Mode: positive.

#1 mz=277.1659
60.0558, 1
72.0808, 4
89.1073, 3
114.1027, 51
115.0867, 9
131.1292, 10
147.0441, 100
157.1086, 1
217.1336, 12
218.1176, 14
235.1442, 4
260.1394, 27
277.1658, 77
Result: The precursor loses H3N (ammonia) to 260.1394. Marker ions: 147.0441 coumaroyl acylium. Level 3: C14H20N4O2 | [M+H]+ | Coumaroyl agmatine or isomer | NC(N)=NCCCCNC(=O)C=Cc1ccc(O)cc1. Compound class: Cinnamic acids and derivatives. Elutes at 202 s.

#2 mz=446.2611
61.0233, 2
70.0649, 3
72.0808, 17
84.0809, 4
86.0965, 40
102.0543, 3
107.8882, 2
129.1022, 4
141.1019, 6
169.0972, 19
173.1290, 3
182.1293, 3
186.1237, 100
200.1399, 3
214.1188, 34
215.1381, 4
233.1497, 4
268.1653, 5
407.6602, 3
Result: C19H36N5O7+; most likely C19H35N5O7 as [M+H]+. No structure assigned. Elutes at 204 s.
Ranked candidates for C19H35N5O7 [M+H]+: CC(C)CC(NC(=O)C(NC(=O)C(N)CC(N)=O)C(C)C)C(=O)NC(C(=O)O)C(C)O (in silico), p=9% | CCC(C)C(NC(=O)C(NC(=O)C(N)CC(N)=O)C(C)C)C(=O)NC(C(=O)O)C(C)O (in silico), p=5% | other, p=86%

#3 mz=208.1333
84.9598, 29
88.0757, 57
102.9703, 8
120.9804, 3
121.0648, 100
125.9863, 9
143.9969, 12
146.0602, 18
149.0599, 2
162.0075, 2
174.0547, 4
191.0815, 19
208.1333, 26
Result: Assigned ions: 146.0602 C9H8NO+, 121.0648 C8H9O+, 88.0757 C4H10NO+. The ion is C12H18NO2+. Elutes at 204 s.

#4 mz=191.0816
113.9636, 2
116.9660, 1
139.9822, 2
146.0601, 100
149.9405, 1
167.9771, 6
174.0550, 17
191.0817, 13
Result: The ion is C10H11N2O2+. Elutes at 205 s.

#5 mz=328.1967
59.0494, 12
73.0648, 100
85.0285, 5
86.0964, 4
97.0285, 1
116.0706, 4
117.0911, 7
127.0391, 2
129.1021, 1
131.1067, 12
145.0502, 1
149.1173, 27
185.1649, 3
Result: C13H30NO8+; most likely C13H26O8 as [M+NH4]+. No structure assigned. Elutes at 206 s.

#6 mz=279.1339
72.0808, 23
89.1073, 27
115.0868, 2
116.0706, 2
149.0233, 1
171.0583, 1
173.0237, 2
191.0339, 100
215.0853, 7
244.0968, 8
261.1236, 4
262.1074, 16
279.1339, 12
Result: C14H19N2O4+; most likely C14H18N2O4 as [M+H]+. No structure assigned. Class: Cinnamic acids and derivatives. Elutes at 207 s.
Ranked candidates for C14H18N2O4 [M+H]+: NCCCCNC(=O)C=Cc1ccc(O)c(C(=O)O)c1 (in silico), p=12% | other, p=88%

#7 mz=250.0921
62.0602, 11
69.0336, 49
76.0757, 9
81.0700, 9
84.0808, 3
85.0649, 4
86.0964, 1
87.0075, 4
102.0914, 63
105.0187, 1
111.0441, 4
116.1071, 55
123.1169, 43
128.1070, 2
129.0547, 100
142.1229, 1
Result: Peaks explained: 129.0547 C6H9O3+, 87.0075 C3H3O3+, 85.0649 C5H9O+, 81.0700 C6H9+, 69.0336 C4H5O+. The ion is C9H16NO7+. Elutes at 208 s.

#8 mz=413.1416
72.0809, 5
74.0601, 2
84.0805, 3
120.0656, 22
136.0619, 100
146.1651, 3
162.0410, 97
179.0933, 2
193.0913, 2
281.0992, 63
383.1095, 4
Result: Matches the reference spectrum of N6-Threonylcarbamoyladenosine. Formula C15H20N6O8, ion [M+H]+, structure C1(n2cnc3c(NC(=O)NC(C(=O)O)C(C)O)ncnc32)OC(CO)C(O)C1O. Stereochemistry is not determined. Belongs to Nucleosides, nucleotides, and analogues / Purine nucleosides. Elutes at 209 s.

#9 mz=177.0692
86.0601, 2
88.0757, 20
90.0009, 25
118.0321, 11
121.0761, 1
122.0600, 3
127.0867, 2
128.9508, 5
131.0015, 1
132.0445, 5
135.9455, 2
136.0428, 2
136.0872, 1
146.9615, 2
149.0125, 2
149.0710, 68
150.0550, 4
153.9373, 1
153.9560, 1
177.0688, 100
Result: No annotation. Elutes at 210 s.

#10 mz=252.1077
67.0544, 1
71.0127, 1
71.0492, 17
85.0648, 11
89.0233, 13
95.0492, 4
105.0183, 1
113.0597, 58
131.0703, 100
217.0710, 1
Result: Peaks explained: 131.0703 C6H11O3+, 113.0597 C6H9O2+, 89.0233 C3H5O3+, 85.0648 C5H9O+, 71.0492 C4H7O+. The ion is C9H18NO7+. Elutes at 211 s.

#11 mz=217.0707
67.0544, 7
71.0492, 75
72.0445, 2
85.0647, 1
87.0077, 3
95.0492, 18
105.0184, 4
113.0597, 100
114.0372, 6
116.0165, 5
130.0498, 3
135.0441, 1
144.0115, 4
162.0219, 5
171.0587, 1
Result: Fragment formulas: 113.0597 C6H9O2+, 95.0492 C6H7O+, 71.0492 C4H7O+, 67.0544 C5H7+. C9H13O6+; most likely C9H12O6 as [M+H]+. No structure assigned. Class: Carboxylic acids and derivatives. Elutes at 212 s.

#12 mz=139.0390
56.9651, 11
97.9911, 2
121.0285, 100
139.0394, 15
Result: C7H7O3+; most likely C7H6O3 as [M+H]+. No structure assigned. Elutes at 213 s.
Ranked candidates for C7H6O3 [M+H]+: Salicylic acid, O=C(O)c1ccccc1O, p=36% | 3-(furan-2-yl)prop-2-enoic acid, O=C(O)C=Cc1ccco1, p=4% | other, p=60%

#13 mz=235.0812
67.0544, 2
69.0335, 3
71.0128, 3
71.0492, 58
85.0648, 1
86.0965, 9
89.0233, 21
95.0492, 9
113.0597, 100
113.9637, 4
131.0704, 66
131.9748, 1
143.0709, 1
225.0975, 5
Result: C9H15O7+; most likely C9H14O7 as [M+H]+. No structure assigned. Elutes at 213 s.

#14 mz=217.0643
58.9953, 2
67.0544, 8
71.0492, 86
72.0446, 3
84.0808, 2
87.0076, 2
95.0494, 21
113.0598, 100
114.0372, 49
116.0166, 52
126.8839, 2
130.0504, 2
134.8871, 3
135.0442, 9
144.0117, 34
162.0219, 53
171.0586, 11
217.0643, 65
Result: Peaks explained: 162.0219 C5H8NO3S+, 116.0166 C4H6NOS+, 113.0598 C6H9O2+, 71.0492 C4H7O+. Best ion formula, uncertain: C8H13N2O3S+. Class: Carboxylic acids and derivatives. Elutes at 214 s.

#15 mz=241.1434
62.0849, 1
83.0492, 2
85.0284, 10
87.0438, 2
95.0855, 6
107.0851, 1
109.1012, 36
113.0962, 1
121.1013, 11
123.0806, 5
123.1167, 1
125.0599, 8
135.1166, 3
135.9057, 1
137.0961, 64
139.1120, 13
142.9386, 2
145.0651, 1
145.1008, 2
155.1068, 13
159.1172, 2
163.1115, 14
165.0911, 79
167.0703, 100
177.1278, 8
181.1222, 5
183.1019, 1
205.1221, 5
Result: C13H21O4+; most likely C13H20O4 as [M+H]+. No structure assigned. Elutes at 215 s.

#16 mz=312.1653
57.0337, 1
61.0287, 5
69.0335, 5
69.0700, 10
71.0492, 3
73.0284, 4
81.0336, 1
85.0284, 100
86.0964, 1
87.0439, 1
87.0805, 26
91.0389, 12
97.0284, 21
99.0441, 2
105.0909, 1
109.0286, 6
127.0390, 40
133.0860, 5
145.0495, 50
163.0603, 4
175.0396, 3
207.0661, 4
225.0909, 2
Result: C12H26NO8+; most likely C12H22O8 as [M+NH4]+. No structure assigned. Elutes at 217 s.

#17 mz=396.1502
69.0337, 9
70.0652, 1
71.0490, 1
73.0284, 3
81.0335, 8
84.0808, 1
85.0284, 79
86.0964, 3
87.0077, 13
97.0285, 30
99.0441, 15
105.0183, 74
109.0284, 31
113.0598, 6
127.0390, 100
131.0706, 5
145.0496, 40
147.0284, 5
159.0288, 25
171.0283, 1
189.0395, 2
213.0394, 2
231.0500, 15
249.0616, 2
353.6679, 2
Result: C15H26NO11+; most likely C15H22O11 as [M+NH4]+. No structure assigned. Elutes at 219 s.

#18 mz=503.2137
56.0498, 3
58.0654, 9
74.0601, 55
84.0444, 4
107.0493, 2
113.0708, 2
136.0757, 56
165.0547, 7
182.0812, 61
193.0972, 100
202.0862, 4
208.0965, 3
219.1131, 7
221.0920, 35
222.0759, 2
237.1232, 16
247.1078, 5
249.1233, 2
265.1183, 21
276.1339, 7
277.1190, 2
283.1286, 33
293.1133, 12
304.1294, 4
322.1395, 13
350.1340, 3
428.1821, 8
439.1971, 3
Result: C24H31N4O8+; most likely C24H30N4O8 as [M+H]+. No structure assigned. Class: Polypeptides. Elutes at 219 s.
Ranked candidates for C24H30N4O8 [M+H]+: CC(O)C(NC(=O)C(Cc1ccc(O)cc1)NC(=O)CN)C(=O)NC(Cc1ccc(O)cc1)C(=O)O (in silico), p=22% | other, p=78%

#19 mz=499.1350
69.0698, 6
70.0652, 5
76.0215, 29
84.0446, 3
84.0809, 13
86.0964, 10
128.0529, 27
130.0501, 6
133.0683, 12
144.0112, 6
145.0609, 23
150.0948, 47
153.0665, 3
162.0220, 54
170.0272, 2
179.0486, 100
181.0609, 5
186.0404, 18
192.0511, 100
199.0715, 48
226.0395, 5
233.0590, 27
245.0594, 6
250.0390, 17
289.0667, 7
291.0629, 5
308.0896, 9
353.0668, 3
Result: Main product ions: 199.0715 C8H11N2O4+, 162.0220 C5H8NO3S+, 150.0948 C6H16NOS+. C17H31N4O7S3+; most likely C17H30N4O7S3 as [M+H]+. No structure assigned. Class: Carboxylic acids and derivatives. Elutes at 219 s.

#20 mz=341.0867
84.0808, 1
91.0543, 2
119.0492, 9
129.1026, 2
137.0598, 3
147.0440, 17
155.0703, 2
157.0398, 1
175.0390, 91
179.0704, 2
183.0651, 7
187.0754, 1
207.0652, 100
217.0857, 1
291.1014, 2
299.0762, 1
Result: Peaks explained: 207.0652 C11H11O4+, 175.0390 C10H7O3+, 147.0440 C9H7O2+, 119.0492 C8H7O+. Tentative: Sinapoyl malate (C15H16O9, [M+H]+), C(=O)(O)CC(OC(=O)C=Cc1cc(OC)c(O)c(OC)c1)C(=O)O, or a close isomer. Compound class: Cinnamic acids and derivatives. Elutes at 220 s.

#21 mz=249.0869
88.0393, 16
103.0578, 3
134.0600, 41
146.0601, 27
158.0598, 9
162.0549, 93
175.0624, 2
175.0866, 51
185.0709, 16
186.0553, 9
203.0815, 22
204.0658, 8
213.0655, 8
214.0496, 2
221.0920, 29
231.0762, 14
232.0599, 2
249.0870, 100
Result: C12H13N2O4+; most likely C12H12N2O4 as [M+H]+. No structure assigned. Elutes at 220 s.
Ranked candidates for C12H12N2O4 [M+H]+: 2-formamido-3-(5-hydroxy-1H-indol-3-yl)propanoic acid, O=CNC(Cc1c[nH]c2ccc(O)cc12)C(=O)O, p=43% | other, p=57%

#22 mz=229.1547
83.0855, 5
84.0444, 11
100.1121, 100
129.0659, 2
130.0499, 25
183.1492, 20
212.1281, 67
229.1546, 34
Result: C11H21N2O3+; most likely C11H20N2O3 as [M+H]+. No structure assigned. Class: Carboxylic acids and derivatives. Elutes at 221 s.
Ranked candidates for C11H20N2O3 [M+H]+: 2-amino-5-(cyclohexylamino)-5-oxopentanoic acid, NC(CCC(=O)NC1CCCCC1)C(=O)O, p=49% | other, p=51%

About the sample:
Organism or sample type: Arabidopsis thaliana
MS platform: Q Exactive
Genotype: tt4-2 mutant expressing kava SPS2
Dataset: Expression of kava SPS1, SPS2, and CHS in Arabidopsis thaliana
Keywords: kava, Piper methysticum
